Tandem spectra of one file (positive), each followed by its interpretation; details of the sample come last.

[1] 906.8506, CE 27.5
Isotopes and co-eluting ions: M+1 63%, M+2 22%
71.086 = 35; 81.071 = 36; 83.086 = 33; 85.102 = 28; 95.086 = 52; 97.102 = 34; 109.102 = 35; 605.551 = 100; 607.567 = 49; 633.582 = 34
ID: [M+NH4]+ of TG 54:1, C57H108O6 (rule-based lipid annotation). tR 1424 s.
Peak formulas, by exact mass: m/z 605.551 C39H73O4+ | m/z 109.102 C8H13+ | m/z 97.102 C7H13+ | m/z 95.086 C7H11+ | m/z 85.102 C6H13+ | m/z 83.086 C6H11+ | m/z 81.071 C6H9+ | m/z 71.086 C5H11+

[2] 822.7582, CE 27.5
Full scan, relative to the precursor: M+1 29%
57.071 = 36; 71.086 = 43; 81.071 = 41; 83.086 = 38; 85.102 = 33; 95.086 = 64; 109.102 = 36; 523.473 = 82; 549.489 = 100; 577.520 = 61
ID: Lipid: TG 48:1 (C51H96O6, [M+NH4]+). Sum composition; the individual chains are not resolved. tR 1413 s.
Peak formulas, by exact mass: m/z 577.520 C37H69O4+ | m/z 549.489 C35H65O4+ | m/z 523.473 C33H63O4+ | m/z 109.102 C8H13+ | m/z 95.086 C7H11+ | m/z 85.102 C6H13+ | m/z 83.086 C6H11+ | m/z 81.071 C6H9+ | m/z 71.086 C5H11+ | m/z 57.071 C4H9+

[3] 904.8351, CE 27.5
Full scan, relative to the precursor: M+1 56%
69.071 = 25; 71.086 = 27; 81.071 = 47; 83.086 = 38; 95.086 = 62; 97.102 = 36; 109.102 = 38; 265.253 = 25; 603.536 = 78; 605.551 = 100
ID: [M+NH4]+ of TG 54:2, C57H106O6 (rule-based lipid annotation). Sum composition; the individual chains are not resolved. tR 1414 s.
Peak formulas, by exact mass: m/z 603.536 C39H71O4+ | m/z 109.102 C8H13+ | m/z 97.102 C7H13+ | m/z 95.086 C7H11+ | m/z 83.086 C6H11+ | m/z 81.071 C6H9+ | m/z 71.086 C5H11+ | m/z 69.071 C5H9+

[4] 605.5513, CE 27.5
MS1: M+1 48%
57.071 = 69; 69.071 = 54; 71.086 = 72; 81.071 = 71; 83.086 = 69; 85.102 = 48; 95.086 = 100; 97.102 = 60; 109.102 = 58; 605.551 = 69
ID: Composition C39H73O4+; not identified further. Likely class: Glycerolipids. tR 1412 s.
Peak formulas, by exact mass: m/z 605.551 C39H73O4+ precursor | m/z 109.102 C8H13+ | m/z 97.102 C7H13+ | m/z 95.086 C7H11+ | m/z 85.102 C6H13+ | m/z 83.086 C6H11+ | m/z 81.071 C6H9+ | m/z 71.086 C5H11+ | m/z 69.071 C5H9+ | m/z 57.071 C4H9+

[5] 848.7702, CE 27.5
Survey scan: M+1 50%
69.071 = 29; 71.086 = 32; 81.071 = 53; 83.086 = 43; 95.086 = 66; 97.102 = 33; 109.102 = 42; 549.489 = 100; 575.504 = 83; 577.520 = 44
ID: Lipid: TG 50:2 (C53H98O6, [M+NH4]+). Only the total of carbons and double bonds is known. tR 1419 s.
Peak formulas, by exact mass: m/z 577.520 C37H69O4+ | m/z 575.504 C37H67O4+ | m/z 549.489 C35H65O4+ | m/z 109.102 C8H13+ | m/z 97.102 C7H13+ | m/z 95.086 C7H11+ | m/z 83.086 C6H11+ | m/z 81.071 C6H9+ | m/z 71.086 C5H11+ | m/z 69.071 C5H9+

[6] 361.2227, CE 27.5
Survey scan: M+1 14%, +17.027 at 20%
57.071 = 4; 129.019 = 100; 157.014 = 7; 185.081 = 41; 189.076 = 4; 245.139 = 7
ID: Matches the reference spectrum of Tributyl citrate. Formula C18H32O7, ion [M+H]+, structure CCCCOC(=O)CC(O)(CC(=O)OCCCC)C(=O)OCCCC. Class: Carboxylic acids and derivatives. tR 1415 s.
Peak formulas, by exact mass: m/z 185.081 C9H13O4+ (loss of C9H20O3) | m/z 157.014 C6H5O5+ | m/z 129.019 C5H5O4+ | m/z 57.071 C4H9+ from *CCCC

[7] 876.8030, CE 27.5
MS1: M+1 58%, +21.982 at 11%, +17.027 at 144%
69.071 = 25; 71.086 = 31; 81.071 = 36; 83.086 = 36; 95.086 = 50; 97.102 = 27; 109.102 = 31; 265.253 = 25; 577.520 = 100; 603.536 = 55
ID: Lipid: TG 52:2 (C55H102O6, [M+NH4]+). Only the total of carbons and double bonds is known. tR 1416 s.
Peak formulas, by exact mass: m/z 603.536 C39H71O4+ | m/z 577.520 C37H69O4+ | m/z 265.253 C18H33O+ | m/z 109.102 C8H13+ | m/z 97.102 C7H13+ | m/z 95.086 C7H11+ | m/z 83.086 C6H11+ | m/z 81.071 C6H9+ | m/z 71.086 C5H11+ | m/z 69.071 C5H9+

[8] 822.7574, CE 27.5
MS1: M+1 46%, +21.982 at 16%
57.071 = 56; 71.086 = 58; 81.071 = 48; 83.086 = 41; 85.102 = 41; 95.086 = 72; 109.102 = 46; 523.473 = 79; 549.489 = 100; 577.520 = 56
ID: Level 3: TG 48:1 | C51H96O6 | [M+NH4]+. Sum composition; the individual chains are not resolved. tR 1422 s.
Peak formulas, by exact mass: m/z 577.520 C37H69O4+ | m/z 549.489 C35H65O4+ | m/z 523.473 C33H63O4+ | m/z 109.102 C8H13+ | m/z 95.086 C7H11+ | m/z 85.102 C6H13+ | m/z 83.086 C6H11+ | m/z 81.071 C6H9+ | m/z 71.086 C5H11+ | m/z 57.071 C4H9+

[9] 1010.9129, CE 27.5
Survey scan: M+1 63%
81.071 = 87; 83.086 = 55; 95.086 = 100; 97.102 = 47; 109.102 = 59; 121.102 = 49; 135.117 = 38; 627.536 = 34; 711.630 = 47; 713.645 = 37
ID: [M+NH4]+ of TG 62:5, C65H116O6 (rule-based lipid annotation). Sum composition; the individual chains are not resolved. tR 1410 s.
Peak formulas, by exact mass: m/z 713.645 C47H85O4+ | m/z 711.630 C47H83O4+ | m/z 627.536 C41H71O4+ | m/z 109.102 C8H13+ | m/z 97.102 C7H13+ | m/z 95.086 C7H11+ | m/z 83.086 C6H11+ | m/z 81.071 C6H9+

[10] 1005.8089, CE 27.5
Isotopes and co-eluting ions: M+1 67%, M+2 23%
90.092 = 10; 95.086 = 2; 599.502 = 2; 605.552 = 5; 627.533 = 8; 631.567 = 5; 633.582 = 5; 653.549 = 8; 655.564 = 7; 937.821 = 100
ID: No annotation. tR 1410 s.

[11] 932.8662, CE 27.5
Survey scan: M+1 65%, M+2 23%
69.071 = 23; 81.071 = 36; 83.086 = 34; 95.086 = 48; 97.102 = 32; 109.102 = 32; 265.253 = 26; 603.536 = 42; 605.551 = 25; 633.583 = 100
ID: triacylglycerol; TG 56:2; C59H110O6; [M+NH4]+. tR 1421 s.
Peak formulas, by exact mass: m/z 633.583 C41H77O4+ | m/z 605.551 C39H73O4+ | m/z 603.536 C39H71O4+ | m/z 109.102 C8H13+ | m/z 97.102 C7H13+ | m/z 95.086 C7H11+ | m/z 83.086 C6H11+ | m/z 81.071 C6H9+ | m/z 69.071 C5H9+

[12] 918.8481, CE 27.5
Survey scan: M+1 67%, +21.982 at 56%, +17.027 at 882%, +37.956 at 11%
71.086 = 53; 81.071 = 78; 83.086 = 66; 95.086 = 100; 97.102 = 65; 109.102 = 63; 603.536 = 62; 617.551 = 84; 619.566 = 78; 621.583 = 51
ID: [M+NH4]+ of TG 55:2, C58H108O6 (rule-based lipid annotation). tR 1422 s.
Peak formulas, by exact mass: m/z 621.583 C40H77O4+ | m/z 617.551 C40H73O4+ | m/z 603.536 C39H71O4+ | m/z 109.102 C8H13+ | m/z 97.102 C7H13+ | m/z 95.086 C7H11+ | m/z 83.086 C6H11+ | m/z 81.071 C6H9+ | m/z 71.086 C5H11+

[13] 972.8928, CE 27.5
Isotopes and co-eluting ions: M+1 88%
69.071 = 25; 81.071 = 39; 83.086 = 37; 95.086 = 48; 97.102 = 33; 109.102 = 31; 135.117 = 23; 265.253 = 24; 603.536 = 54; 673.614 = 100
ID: Level 3: TG 59:3 | C62H114O6 | [M+NH4]+. Sum composition; the individual chains are not resolved. tR 1417 s.
Peak formulas, by exact mass: m/z 673.614 C44H81O4+ | m/z 603.536 C39H71O4+ | m/z 265.253 C18H33O+ | m/z 109.102 C8H13+ | m/z 97.102 C7H13+ | m/z 95.086 C7H11+ | m/z 83.086 C6H11+ | m/z 81.071 C6H9+ | m/z 69.071 C5H9+

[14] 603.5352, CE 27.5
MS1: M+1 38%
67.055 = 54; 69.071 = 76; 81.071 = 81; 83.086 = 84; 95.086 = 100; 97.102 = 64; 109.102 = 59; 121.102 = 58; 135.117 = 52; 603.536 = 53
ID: Composition C39H71O4+; not identified further. Likely class: Glycerolipids. tR 1418 s.
Peak formulas, by exact mass: m/z 603.536 C39H71O4+ precursor | m/z 109.102 C8H13+ | m/z 97.102 C7H13+ | m/z 95.086 C7H11+ | m/z 83.086 C6H11+ | m/z 81.071 C6H9+ | m/z 69.071 C5H9+ | m/z 67.055 C5H7+

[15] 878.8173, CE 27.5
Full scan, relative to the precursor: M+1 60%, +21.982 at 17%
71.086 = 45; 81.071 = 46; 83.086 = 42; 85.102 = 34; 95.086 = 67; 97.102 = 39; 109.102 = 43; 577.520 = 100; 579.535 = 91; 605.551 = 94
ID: [M+NH4]+ of TG 52:1, C55H104O6 (rule-based lipid annotation). Sum composition; the individual chains are not resolved. tR 1416 s.
Peak formulas, by exact mass: m/z 577.520 C37H69O4+ | m/z 109.102 C8H13+ | m/z 97.102 C7H13+ | m/z 95.086 C7H11+ | m/z 85.102 C6H13+ | m/z 83.086 C6H11+ | m/z 81.071 C6H9+ | m/z 71.086 C5H11+

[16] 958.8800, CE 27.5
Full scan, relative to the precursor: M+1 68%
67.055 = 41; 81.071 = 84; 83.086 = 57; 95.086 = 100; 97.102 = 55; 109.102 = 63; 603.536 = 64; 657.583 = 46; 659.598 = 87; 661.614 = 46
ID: triacylglycerol; TG 58:3; C61H112O6; [M+NH4]+. tR 1413 s.
Peak formulas, by exact mass: m/z 661.614 C43H81O4+ | m/z 659.598 C43H79O4+ | m/z 657.583 C43H77O4+ | m/z 603.536 C39H71O4+ | m/z 109.102 C8H13+ | m/z 97.102 C7H13+ | m/z 95.086 C7H11+ | m/z 83.086 C6H11+ | m/z 81.071 C6H9+ | m/z 67.055 C5H7+

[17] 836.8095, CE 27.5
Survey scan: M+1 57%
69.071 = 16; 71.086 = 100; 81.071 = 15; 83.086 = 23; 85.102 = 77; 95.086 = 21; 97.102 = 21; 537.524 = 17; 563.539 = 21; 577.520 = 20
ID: Likely formula C53H102O5 ([M+NH4]+, ion C53H106NO5+). Likely class: Glycerolipids. tR 1419 s.
Peak formulas, by exact mass: m/z 97.102 C7H13+ | m/z 95.086 C7H11+ | m/z 85.102 C6H13+ | m/z 83.086 C6H11+ | m/z 81.071 C6H9+ | m/z 71.086 C5H11+ | m/z 69.071 C5H9+

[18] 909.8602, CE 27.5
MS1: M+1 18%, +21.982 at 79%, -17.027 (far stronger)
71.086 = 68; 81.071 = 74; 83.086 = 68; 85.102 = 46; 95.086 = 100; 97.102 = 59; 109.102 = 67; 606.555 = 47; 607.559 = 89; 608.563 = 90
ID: Composition C56H113N2O6+; not identified further. Another ion of the same compound would help confirm this. tR 1415 s.
Peak formulas, by exact mass: m/z 608.563 C38H74NO4+ | m/z 109.102 C8H13+ | m/z 97.102 C7H13+ | m/z 95.086 C7H11+ | m/z 85.102 C6H13+ | m/z 83.086 C6H11+ | m/z 81.071 C6H9+ | m/z 71.086 C5H11+

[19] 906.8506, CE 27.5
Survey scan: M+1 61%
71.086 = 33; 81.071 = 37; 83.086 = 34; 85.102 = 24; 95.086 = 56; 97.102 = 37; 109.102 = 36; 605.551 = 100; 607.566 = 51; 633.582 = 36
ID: [M+NH4]+ of TG 54:1, C57H108O6 (rule-based lipid annotation). Only the total of carbons and double bonds is known. tR 1414 s.
Peak formulas, by exact mass: m/z 605.551 C39H73O4+ | m/z 109.102 C8H13+ | m/z 97.102 C7H13+ | m/z 95.086 C7H11+ | m/z 85.102 C6H13+ | m/z 83.086 C6H11+ | m/z 81.071 C6H9+ | m/z 71.086 C5H11+

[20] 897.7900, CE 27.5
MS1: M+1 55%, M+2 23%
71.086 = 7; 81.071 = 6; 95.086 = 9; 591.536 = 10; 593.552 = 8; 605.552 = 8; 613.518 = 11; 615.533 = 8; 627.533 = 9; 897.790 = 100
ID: Likely formula C56H106O6 ([M+Na]+, ion C56H106NaO6+). Likely class: Glycerolipids. tR 1411 s.
Peak formulas, by exact mass: m/z 897.790 C56H106NaO6+ precursor | m/z 627.533 C39H72NaO4+ | m/z 615.533 C38H72NaO4+ | m/z 613.518 C38H70NaO4+ | m/z 95.086 C7H11+ | m/z 81.071 C6H9+ | m/z 71.086 C5H11+

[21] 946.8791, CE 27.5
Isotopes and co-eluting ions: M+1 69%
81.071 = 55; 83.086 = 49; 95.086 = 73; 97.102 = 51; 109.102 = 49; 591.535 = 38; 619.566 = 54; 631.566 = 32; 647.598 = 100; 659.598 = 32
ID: [M+NH4]+ of TG 57:2, C60H112O6 (rule-based lipid annotation). Sum composition; the individual chains are not resolved. tR 1425 s.
Peak formulas, by exact mass: m/z 109.102 C8H13+ | m/z 97.102 C7H13+ | m/z 95.086 C7H11+ | m/z 83.086 C6H11+ | m/z 81.071 C6H9+

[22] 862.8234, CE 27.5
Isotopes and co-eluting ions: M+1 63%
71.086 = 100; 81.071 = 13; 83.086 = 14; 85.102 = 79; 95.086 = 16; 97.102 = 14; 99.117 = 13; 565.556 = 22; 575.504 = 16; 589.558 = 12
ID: Best ion formula, uncertain: C55H108NO5+. tR 1408 s.
Peak formulas, by exact mass: m/z 589.558 C39H73O3+ | m/z 565.556 C37H73O3+ | m/z 99.117 C7H15+ | m/z 97.102 C7H13+ | m/z 95.086 C7H11+ | m/z 85.102 C6H13+ | m/z 83.086 C6H11+ | m/z 81.071 C6H9+ | m/z 71.086 C5H11+

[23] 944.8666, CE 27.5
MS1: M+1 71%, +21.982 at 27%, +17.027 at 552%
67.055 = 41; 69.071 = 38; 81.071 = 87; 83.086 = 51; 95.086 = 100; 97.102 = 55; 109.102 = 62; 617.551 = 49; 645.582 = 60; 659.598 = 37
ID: Level 3: TG 57:3 | C60H110O6 | [M+NH4]+. Only the total of carbons and double bonds is known. tR 1420 s.
Peak formulas, by exact mass: m/z 617.551 C40H73O4+ | m/z 109.102 C8H13+ | m/z 97.102 C7H13+ | m/z 95.086 C7H11+ | m/z 83.086 C6H11+ | m/z 81.071 C6H9+ | m/z 69.071 C5H9+ | m/z 67.055 C5H7+

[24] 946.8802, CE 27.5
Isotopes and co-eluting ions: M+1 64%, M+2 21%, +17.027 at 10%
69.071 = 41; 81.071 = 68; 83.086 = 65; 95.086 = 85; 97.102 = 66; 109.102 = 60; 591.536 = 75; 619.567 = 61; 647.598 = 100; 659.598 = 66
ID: [M+NH4]+ of TG 57:2, C60H112O6 (rule-based lipid annotation). Only the total of carbons and double bonds is known. tR 1414 s.
Peak formulas, by exact mass: m/z 659.598 C43H79O4+ | m/z 647.598 C42H79O4+ | m/z 619.567 C40H75O4+ | m/z 591.536 C38H71O4+ | m/z 109.102 C8H13+ | m/z 97.102 C7H13+ | m/z 95.086 C7H11+ | m/z 83.086 C6H11+ | m/z 81.071 C6H9+ | m/z 69.071 C5H9+

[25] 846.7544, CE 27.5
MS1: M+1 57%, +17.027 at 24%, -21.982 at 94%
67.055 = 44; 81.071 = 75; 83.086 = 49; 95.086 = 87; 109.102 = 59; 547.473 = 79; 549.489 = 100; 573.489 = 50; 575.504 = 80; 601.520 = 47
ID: Lipid: TG 50:3 (C53H96O6, [M+NH4]+). tR 1420 s.
Peak formulas, by exact mass: m/z 601.520 C39H69O4+ | m/z 575.504 C37H67O4+ | m/z 573.489 C37H65O4+ | m/z 549.489 C35H65O4+ | m/z 547.473 C35H63O4+ | m/z 109.102 C8H13+ | m/z 95.086 C7H11+ | m/z 83.086 C6H11+ | m/z 81.071 C6H9+ | m/z 67.055 C5H7+

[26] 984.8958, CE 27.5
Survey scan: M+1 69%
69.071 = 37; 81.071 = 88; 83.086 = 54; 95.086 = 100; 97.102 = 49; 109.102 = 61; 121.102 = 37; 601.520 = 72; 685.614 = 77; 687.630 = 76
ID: Level 3: TG 60:4 | C63H114O6 | [M+NH4]+. Sum composition; the individual chains are not resolved. tR 1411 s.
Peak formulas, by exact mass: m/z 687.630 C45H83O4+ | m/z 685.614 C45H81O4+ | m/z 601.520 C39H69O4+ | m/z 109.102 C8H13+ | m/z 97.102 C7H13+ | m/z 95.086 C7H11+ | m/z 83.086 C6H11+ | m/z 81.071 C6H9+ | m/z 69.071 C5H9+

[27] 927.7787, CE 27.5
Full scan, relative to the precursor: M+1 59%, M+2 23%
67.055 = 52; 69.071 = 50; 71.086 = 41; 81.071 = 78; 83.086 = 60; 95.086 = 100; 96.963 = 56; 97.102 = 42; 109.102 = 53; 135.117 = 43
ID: Best ion formula, uncertain: C57H108KO6+. tR 1425 s.
Peak formulas, by exact mass: m/z 109.102 C8H13+ | m/z 97.102 C7H13+ | m/z 95.086 C7H11+ | m/z 83.086 C6H11+ | m/z 81.071 C6H9+ | m/z 71.086 C5H11+ | m/z 69.071 C5H9+ | m/z 67.055 C5H7+

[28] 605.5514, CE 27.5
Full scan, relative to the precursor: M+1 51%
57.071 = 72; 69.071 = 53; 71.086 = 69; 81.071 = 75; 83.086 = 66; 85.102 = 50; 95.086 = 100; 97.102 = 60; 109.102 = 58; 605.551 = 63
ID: Composition C39H73O4+; not identified further. Likely class: Glycerolipids. tR 1426 s.
Peak formulas, by exact mass: m/z 605.551 C39H73O4+ precursor | m/z 109.102 C8H13+ | m/z 97.102 C7H13+ | m/z 95.086 C7H11+ | m/z 85.102 C6H13+ | m/z 83.086 C6H11+ | m/z 81.071 C6H9+ | m/z 71.086 C5H11+ | m/z 69.071 C5H9+ | m/z 57.071 C4H9+

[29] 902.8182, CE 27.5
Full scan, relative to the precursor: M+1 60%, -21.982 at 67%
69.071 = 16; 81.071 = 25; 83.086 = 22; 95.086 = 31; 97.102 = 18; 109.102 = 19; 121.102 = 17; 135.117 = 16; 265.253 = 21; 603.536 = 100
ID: [M+NH4]+ of TG 54:3, C57H104O6 (rule-based lipid annotation). tR 1414 s.
Peak formulas, by exact mass: m/z 603.536 C39H71O4+ | m/z 265.253 C18H33O+ | m/z 109.102 C8H13+ | m/z 97.102 C7H13+ | m/z 95.086 C7H11+ | m/z 83.086 C6H11+ | m/z 81.071 C6H9+ | m/z 69.071 C5H9+

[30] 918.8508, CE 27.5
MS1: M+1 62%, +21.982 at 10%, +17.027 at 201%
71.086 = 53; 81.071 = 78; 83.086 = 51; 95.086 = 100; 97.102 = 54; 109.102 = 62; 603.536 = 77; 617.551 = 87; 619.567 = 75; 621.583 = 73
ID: Lipid: TG 55:2 (C58H108O6, [M+NH4]+). tR 1411 s.
Peak formulas, by exact mass: m/z 621.583 C40H77O4+ | m/z 619.567 C40H75O4+ | m/z 617.551 C40H73O4+ | m/z 603.536 C39H71O4+ | m/z 109.102 C8H13+ | m/z 97.102 C7H13+ | m/z 95.086 C7H11+ | m/z 83.086 C6H11+ | m/z 81.071 C6H9+ | m/z 71.086 C5H11+

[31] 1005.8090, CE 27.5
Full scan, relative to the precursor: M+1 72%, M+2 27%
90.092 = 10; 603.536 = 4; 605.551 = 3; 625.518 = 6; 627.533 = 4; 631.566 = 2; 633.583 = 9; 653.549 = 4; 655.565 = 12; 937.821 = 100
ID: Unknown. tR 1419 s.

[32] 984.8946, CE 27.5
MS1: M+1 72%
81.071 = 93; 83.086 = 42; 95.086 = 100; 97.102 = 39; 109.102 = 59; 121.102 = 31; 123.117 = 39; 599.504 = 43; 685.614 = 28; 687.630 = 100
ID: [M+NH4]+ of TG 60:4, C63H114O6 (rule-based lipid annotation). tR 1422 s.
Peak formulas, by exact mass: m/z 687.630 C45H83O4+ | m/z 599.504 C39H67O4+ | m/z 109.102 C8H13+ | m/z 97.102 C7H13+ | m/z 95.086 C7H11+ | m/z 83.086 C6H11+ | m/z 81.071 C6H9+

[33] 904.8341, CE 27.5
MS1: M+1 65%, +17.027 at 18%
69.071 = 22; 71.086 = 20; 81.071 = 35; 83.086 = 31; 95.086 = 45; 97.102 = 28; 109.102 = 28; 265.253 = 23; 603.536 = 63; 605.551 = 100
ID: Level 3: TG 54:2 | C57H106O6 | [M+NH4]+. Only the total of carbons and double bonds is known. tR 1424 s.
Peak formulas, by exact mass: m/z 603.536 C39H71O4+ | m/z 109.102 C8H13+ | m/z 97.102 C7H13+ | m/z 95.086 C7H11+ | m/z 83.086 C6H11+ | m/z 81.071 C6H9+ | m/z 71.086 C5H11+ | m/z 69.071 C5H9+

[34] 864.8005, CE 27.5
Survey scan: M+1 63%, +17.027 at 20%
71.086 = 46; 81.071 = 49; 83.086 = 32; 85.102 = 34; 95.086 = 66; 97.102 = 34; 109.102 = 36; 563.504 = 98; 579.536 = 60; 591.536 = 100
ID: Level 3: TG 51:1 | C54H102O6 | [M+NH4]+. tR 1408 s.
Peak formulas, by exact mass: m/z 591.536 C38H71O4+ | m/z 579.536 C37H71O4+ | m/z 563.504 C36H67O4+ | m/z 109.102 C8H13+ | m/z 97.102 C7H13+ | m/z 95.086 C7H11+ | m/z 85.102 C6H13+ | m/z 83.086 C6H11+ | m/z 81.071 C6H9+ | m/z 71.086 C5H11+

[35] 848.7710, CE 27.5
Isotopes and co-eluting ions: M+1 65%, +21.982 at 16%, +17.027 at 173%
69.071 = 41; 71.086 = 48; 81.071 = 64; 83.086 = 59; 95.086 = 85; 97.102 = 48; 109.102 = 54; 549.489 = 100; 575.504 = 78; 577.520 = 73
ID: [M+NH4]+ of TG 50:2, C53H98O6 (rule-based lipid annotation). Sum composition; the individual chains are not resolved. tR 1409 s.
Peak formulas, by exact mass: m/z 577.520 C37H69O4+ | m/z 575.504 C37H67O4+ | m/z 549.489 C35H65O4+ | m/z 109.102 C8H13+ | m/z 97.102 C7H13+ | m/z 95.086 C7H11+ | m/z 83.086 C6H11+ | m/z 81.071 C6H9+ | m/z 71.086 C5H11+ | m/z 69.071 C5H9+

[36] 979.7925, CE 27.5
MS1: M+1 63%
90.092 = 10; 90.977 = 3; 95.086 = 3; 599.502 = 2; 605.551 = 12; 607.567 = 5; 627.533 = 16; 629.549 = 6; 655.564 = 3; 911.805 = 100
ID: Not annotated. tR 1426 s.

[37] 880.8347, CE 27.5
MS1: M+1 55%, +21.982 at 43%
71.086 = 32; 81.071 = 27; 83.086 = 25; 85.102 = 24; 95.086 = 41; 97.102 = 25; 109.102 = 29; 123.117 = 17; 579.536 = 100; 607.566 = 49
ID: Lipid: TG 52:0 (C55H106O6, [M+NH4]+). tR 1427 s.
Peak formulas, by exact mass: m/z 579.536 C37H71O4+ | m/z 109.102 C8H13+ | m/z 97.102 C7H13+ | m/z 95.086 C7H11+ | m/z 85.102 C6H13+ | m/z 83.086 C6H11+ | m/z 81.071 C6H9+ | m/z 71.086 C5H11+

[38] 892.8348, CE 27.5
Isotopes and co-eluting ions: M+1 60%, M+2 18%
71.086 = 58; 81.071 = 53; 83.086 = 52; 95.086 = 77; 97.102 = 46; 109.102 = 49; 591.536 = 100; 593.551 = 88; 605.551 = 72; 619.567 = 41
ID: [M+NH4]+ of TG 53:1, C56H106O6 (rule-based lipid annotation). tR 1416 s.
Peak formulas, by exact mass: m/z 619.567 C40H75O4+ | m/z 605.551 C39H73O4+ | m/z 593.551 C38H73O4+ | m/z 591.536 C38H71O4+ | m/z 109.102 C8H13+ | m/z 97.102 C7H13+ | m/z 95.086 C7H11+ | m/z 83.086 C6H11+ | m/z 81.071 C6H9+ | m/z 71.086 C5H11+

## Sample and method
Organism: Homo sapiens
Mass spectrometer: Thermo Q Exactive Orbitrap
Material: adipose tissue
Extract: hexane phase (neutral lipids)
Clinical group: healthy
Run details: sample source: Abdominal WAT; chromatography: Reversed phase; Thermo Accucore C18 (150 x 2.1mm,2.6um); extraction phase: HEX
Project: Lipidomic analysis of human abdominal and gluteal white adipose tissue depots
